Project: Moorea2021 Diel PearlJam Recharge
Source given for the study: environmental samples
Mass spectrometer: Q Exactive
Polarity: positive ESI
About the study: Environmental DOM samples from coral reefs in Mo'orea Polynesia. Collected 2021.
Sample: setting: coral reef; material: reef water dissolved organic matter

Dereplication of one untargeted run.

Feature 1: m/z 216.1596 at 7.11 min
	86.0603:0.02
	86.0966:0.80 (C5H12N+)
	128.1070:0.59 (C7H14NO+ (*CN(CCCC)C(C)=O))
	170.1177:1.00 (C9H16NO2+ (loss of C2H6O))
	174.1490:0.11 (C9H20NO2+ (loss of C2H2O))
	216.1595:0.04 (C11H22NO3+ (precursor))
Result: Ethyl 3-(N-butylacetamido)propionate, CCCCN(CCC(=O)OCC)C(C)=O; C11H21NO3, [M+H]+. No standard was run. Class: Carboxylic acids and derivatives. (p = 0.96).
Candidates for C11H21NO3 [M+H]+, with the chance of each: Ethyl 3-(N-butylacetamido)propionate, CCCCN(CCC(=O)OCC)C(C)=O 0.96 | not listed 0.04

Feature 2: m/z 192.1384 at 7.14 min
	91.0542:0.02
	100.0758:0.06 (C5H10NO+ (loss of C7H8))
	109.0649:0.03
	117.0547:0.02
	118.0581:0.03
	119.0492:1.00 (C8H7O+ (loss of C4H11N))
	128.0193:0.02
	192.1384:0.91 (C12H18NO+ (precursor))
Result: The ion is C12H18NO+. Class: Benzene and substituted derivatives. (p = 1.00)

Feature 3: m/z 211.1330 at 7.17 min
	105.0337:0.23 (C7H5O+)
	107.0856:0.12 (C8H11+)
	119.0857:0.16 (C9H11+ (loss of C3H8O3))
	123.0806:0.10 (C8H11O+ (loss of C4H8O2))
	123.1169:0.14 (C9H15+ (loss of C3H4O3))
	125.0962:0.08 (C8H13O+ (loss of C4H6O2))
	133.1013:0.11 (C10H13+ (loss of C2H6O3))
	147.1169:0.29 (C11H15+ (loss of CH2O2 + H2O))
	149.0599:0.41 (C9H9O2+ (loss of C3H10O))
	151.1120:1.00 (C10H15O+ (loss of C2H4O2))
	165.1276:0.11 (C11H17O+ (loss of CH2O2))
	175.1120:0.12 (C12H15O+ (loss of 2 H2O))
	193.1225:0.26 (C12H17O2+ (loss of H2O))
	211.1333:0.12 (C12H19O3+ (precursor))
Result: C12H19O3+; most likely C12H18O3 as [M+H]+. No structure assigned. (p = 0.84)

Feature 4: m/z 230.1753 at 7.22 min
	83.0492:0.02
	85.0649:0.05 (C5H9O+)
	88.1121:0.18 (C5H14N+)
	110.0600:0.01
	111.0440:0.07 (C6H7O2+)
	115.0753:0.03
	129.0545:0.03
	143.0703:0.02
	152.1433:0.03
	161.0808:0.01
	170.1539:0.84 (C10H20NO+ (loss of C2H4O2))
	180.1383:0.02
	198.1487:1.00 (C11H20NO2+ (loss of CH4O))
	230.1746:0.06 (C12H24NO3+ (precursor))
Result: C12H24NO3+; most likely C12H23NO3 as [M+H]+. No structure assigned. Class: Fatty Acyls. (p = 1.00)

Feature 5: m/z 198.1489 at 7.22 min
	82.0653:0.02
	83.0493:0.02
	85.0650:0.05 (C5H9O+)
	88.1122:0.10 (C5H14N+)
	100.0758:0.02
	110.0602:0.01
	111.0442:0.02
	152.1435:0.05 (C10H18N+ (loss of CH2O2))
	156.1385:0.01
	170.1541:1.00 (C10H20NO+ (loss of CO))
	180.1381:0.02
	198.1489:0.22 (C11H20NO2+ (precursor))
Result: The ion is C11H20NO2+. May be an in-source fragment. (p = 1.00)

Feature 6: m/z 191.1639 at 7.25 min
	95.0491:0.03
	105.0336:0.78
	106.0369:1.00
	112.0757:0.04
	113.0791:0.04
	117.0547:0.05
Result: Unknown.

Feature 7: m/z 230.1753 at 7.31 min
	85.0650:0.04 (C5H9O+)
	88.1122:0.16 (C5H14N+)
	111.0441:0.06 (C6H7O2+)
	115.0754:0.03
	129.0547:0.03
	130.1228:0.03
	143.0705:0.02
	152.1437:0.02
	170.1541:0.74 (C10H20NO+ (loss of C2H4O2))
	180.1384:0.02
	195.1381:0.06 (C12H19O2+ (loss of H2O + NH3))
	198.1490:1.00 (C11H20NO2+ (loss of CH4O))
	213.1489:0.02
	230.1752:0.06 (C12H24NO3+ (precursor))
Result: The ion is C12H24NO3+. Class: Fatty Acyls. (p = 1.00)

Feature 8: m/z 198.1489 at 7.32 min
	81.0700:0.02
	83.0852:0.02
	85.0648:0.05 (C5H9O+)
	88.1121:0.11 (C5H14N+)
	91.0543:0.06 (C7H7+)
	100.0761:0.03
	126.9558:0.03
	133.9504:0.02
	138.1002:0.02
	152.1432:0.06 (C10H18N+ (loss of CH2O2))
	156.0803:0.03
	170.1541:1.00 (C10H20NO+ (loss of CO))
	180.1378:0.03
	198.1490:0.26 (C11H20NO2+ (precursor))
Result: The ion is C11H20NO2+. May be an in-source fragment. (p = 1.00)

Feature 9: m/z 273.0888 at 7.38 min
	91.0542:0.02
	95.0492:0.02
	98.9842:0.10 (C2H4KO2+)
	107.0492:0.07 (C7H7O+)
	115.0543:0.09 (C9H7+)
	117.0699:0.16 (C9H9+)
	135.0805:0.03
	175.0155:0.80 (C8H8KO2+ (loss of C6H10O))
	187.0155:0.97 (C9H8KO2+ (loss of C5H10O))
	197.0361:0.05 (C11H10KO+ (loss of C3H8O2))
	205.0261:0.09 (C9H10KO3+ (loss of C5H8))
	215.0468:1.00 (C11H12KO2+ (loss of C3H6O))
	223.0368:0.02
	273.0887:0.15 (C14H18KO3+ (precursor))
Result: The ion is C14H18KO3+. This ion alone may not settle the call. (p = 0.90)

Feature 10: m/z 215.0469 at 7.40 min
	91.0545:0.06 (C7H7+)
	95.0491:0.06 (C6H7O+)
	95.0856:0.10 (C7H11+)
	98.9843:0.09 (H4O4P+)
	107.0493:0.08 (C7H7O+)
	115.0544:0.14 (C9H7+ (loss of H5O4P))
	117.0700:0.17 (C9H9+ (loss of H3PO4))
	155.0856:0.07
	175.0157:1.00 (C6H8O4P+ (loss of C3H4))
	187.0156:0.80 (C7H8O4P+ (loss of C2H4))
	198.0500:0.10
	198.1491:0.05
	205.0265:0.09
	215.0473:0.63 (C9H12O4P+ (precursor))
Result: The ion is C9H12O4P+. (p = 0.97)

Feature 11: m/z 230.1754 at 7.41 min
	88.1123:0.11 (C5H14N+)
	93.0699:0.10 (C7H9+)
	95.0856:0.10 (C7H11+)
	97.0650:0.13 (C6H9O+)
	107.0857:0.12 (C8H11+)
	130.1228:0.10 (C7H16NO+)
	135.1169:0.57 (C10H15+ (loss of C2H9NO3))
	153.1275:1.00 (C10H17O+ (loss of C2H7NO2))
	170.1541:0.71 (C10H20NO+ (loss of C2H4O2))
	171.1381:0.78 (C10H19O2+ (loss of C2H5NO))
	188.1647:0.13 (C10H22NO2+ (loss of C2H2O))
	195.1383:0.09 (C12H19O2+ (loss of H2O + NH3))
	198.1490:0.70 (C11H20NO2+ (loss of CH4O))
	230.1750:0.15 (C12H24NO3+ (precursor))
Result: The ion is C12H24NO3+. (p = 1.00)

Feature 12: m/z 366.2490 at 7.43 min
	89.0599:0.10 (C4H9O2+)
	95.0858:0.04 (C7H11+)
	101.0599:0.07 (C5H9O2+)
	103.0390:0.06 (C4H7O3+)
	103.0755:0.18 (C5H11O2+)
	109.1013:0.47 (C8H13+)
	119.0856:0.06 (C9H11+)
	121.0860:0.39 (C5H13O3+)
	137.0961:0.06 (C9H13O+)
	155.1067:0.19 (C9H15O2+)
	173.1175:0.23 (C9H17O3+)
	199.1330:0.73 (C11H19O3+)
	229.1437:0.96
	273.1699:1.00 (C14H25O5+ (loss of C3H11NO2))
Result: C17H36NO7+; most likely C17H32O7 as [M+NH4]+. No structure assigned. (p = 0.95)

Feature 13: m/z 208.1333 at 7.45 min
	79.0544:0.01
	100.0757:0.10 (C5H10NO+)
	107.0491:0.01
	109.0648:0.01
	135.0440:0.77 (C8H7O2+ (loss of C4H11N))
	208.1332:1.00 (C12H18NO2+ (precursor))
Result: The ion is C12H18NO2+. Class: Benzene and substituted derivatives. (p = 1.00)

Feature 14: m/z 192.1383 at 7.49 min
	91.0542:0.03
	100.0757:0.13 (C5H10NO+ (*C(=O)N(CC)CC))
	109.0648:0.02
	119.0492:0.92 (C8H7O+ (*C(=O)c1cccc(C)c1))
	192.1383:1.00 (C12H18NO+ (precursor))
Result: DEET, CCN(CC)C(=O)c1cccc(C)c1; C12H17NO, [M+H]+. No standard was run. Class: Benzene and substituted derivatives. (p = 0.94).
Candidates for C12H17NO [M+H]+, with the chance of each: DEET, CCN(CC)C(=O)c1cccc(C)c1 0.94 | not listed 0.06

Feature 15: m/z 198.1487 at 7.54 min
	79.0545:0.11 (C6H7+)
	81.0701:0.15 (C6H9+)
	93.0700:0.24 (C7H9+)
	95.0857:0.13 (C7H11+)
	97.0649:0.19 (C6H9O+)
	100.0758:0.11 (C5H10NO+ (loss of C6H10O))
	107.0856:0.28 (C8H11+ (loss of C3H9NO2))
	111.1169:0.10 (C8H15+ (loss of C3H5NO2))
	135.1169:0.80 (C10H15+ (loss of CH5NO2))
	152.1435:0.75 (C10H18N+ (loss of CH2O2))
	153.1275:0.35 (C10H17O+ (loss of CH3NO))
	170.1540:0.18 (C10H20NO+ (loss of CO))
	180.1382:0.20 (C11H18NO+ (loss of H2O))
	198.1490:1.00 (C11H20NO2+ (precursor))
Result: The ion is C11H20NO2+. (p = 1.00)

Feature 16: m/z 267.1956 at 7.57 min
	107.0856:0.08 (C8H11+)
	111.0806:0.08
	121.1013:0.09 (C9H13+)
	133.1013:0.09 (C10H13+)
	139.1119:0.11
	147.1170:0.09 (C11H15+)
	157.1014:0.09
	171.1171:0.12 (C13H15+ (loss of C3H12O3))
	173.1326:0.09 (C13H17+ (loss of C3H10O3))
	175.1120:0.12
	213.1639:0.76 (C16H21+ (loss of 3 H2O))
	231.1746:0.34 (C16H23O+ (loss of 2 H2O))
	249.1852:0.70 (C16H25O2+ (loss of H2O))
	267.1958:1.00 (C16H27O3+ (precursor))
Result: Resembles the [M+H-H2O]+ spectrum of aphidicolin (CC1(CO)C(O)CCC2(C)C1CCC1CC3CC12CCC3(O)CO, m/z 321.2424); the precursor differs by -C4H6. Ion formula C16H27O3+. The scaffold is a hypothesis.

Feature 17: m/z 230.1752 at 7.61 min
	81.0701:0.14 (C6H9+)
	83.0857:0.17 (C6H11+)
	95.0856:0.20 (C7H11+)
	97.1013:0.17 (C7H13+)
	107.0856:0.18 (C8H11+)
	121.1013:0.20 (C9H13+)
	135.1169:0.40 (C10H15+ (loss of C2H9NO3))
	152.1433:0.12 (C10H18N+ (loss of C2H6O3))
	153.1276:0.18 (C10H17O+ (loss of C2H7NO2))
	170.1541:0.19 (C10H20NO+ (loss of C2H4O2))
	177.1639:0.35
	195.1380:0.22 (C12H19O2+ (loss of H2O + NH3))
	195.1745:0.18
	198.1490:1.00 (C11H20NO2+ (loss of CH4O))
Result: The ion is C12H24NO3+. (p = 1.00)

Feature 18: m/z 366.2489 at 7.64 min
	89.0599:0.11 (C4H9O2+)
	101.0598:0.24 (C5H9O2+)
	103.0391:0.06 (C4H7O3+)
	103.0755:0.19 (C5H11O2+)
	109.1013:0.48 (C8H13+)
	119.0857:0.06 (C9H11+)
	121.0860:0.39 (C5H13O3+)
	137.0964:0.07 (C9H13O+)
	155.1068:0.19 (C9H15O2+)
	173.1175:0.24 (C9H17O3+)
	199.1330:0.72 (C11H19O3+)
	229.1438:0.95
	273.1700:1.00 (C14H25O5+ (loss of C3H11NO2))
	349.1649:0.06
Result: C17H36NO7+; most likely C17H32O7 as [M+NH4]+. No structure assigned. (p = 0.95)

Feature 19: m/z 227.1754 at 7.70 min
	85.0650:0.07 (C5H9O+)
	93.0700:0.06 (C7H9+)
	95.0856:0.08 (C7H11+)
	100.1122:1.00 (C6H14N+)
	107.0856:0.11 (C8H11+)
	111.0805:0.07 (C7H11O+)
	121.1013:0.05 (C9H13+)
	123.0805:0.05 (C8H11O+)
	125.0962:0.43 (C8H13O+)
	149.1326:0.10 (C11H17+ (loss of CH6N2O2))
	173.1328:0.07
	191.1431:0.14
	209.1680:0.28
	227.1777:0.43 (C12H23N2O2+ (precursor))
Result: The ion is C12H23N2O2+. (p = 0.91)

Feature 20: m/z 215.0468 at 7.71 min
	91.0544:0.05 (C7H7+)
	95.0493:0.05 (C6H7O+)
	95.0856:0.03
	98.9842:0.09 (H4O4P+)
	107.0493:0.09 (C7H7O+)
	115.0543:0.18 (C9H7+ (loss of H5O4P))
	117.0700:0.20 (C9H9+ (loss of H3PO4))
	135.0804:0.04
	175.0156:0.95 (C6H8O4P+ (loss of C3H4))
	187.0156:1.00 (C7H8O4P+ (loss of C2H4))
	197.0368:0.06 (C9H10O3P+ (loss of H2O))
	198.1491:0.04
	205.0264:0.14
	215.0470:0.71 (C9H12O4P+ (precursor))
Result: The ion is C9H12O4P+. (p = 0.97)
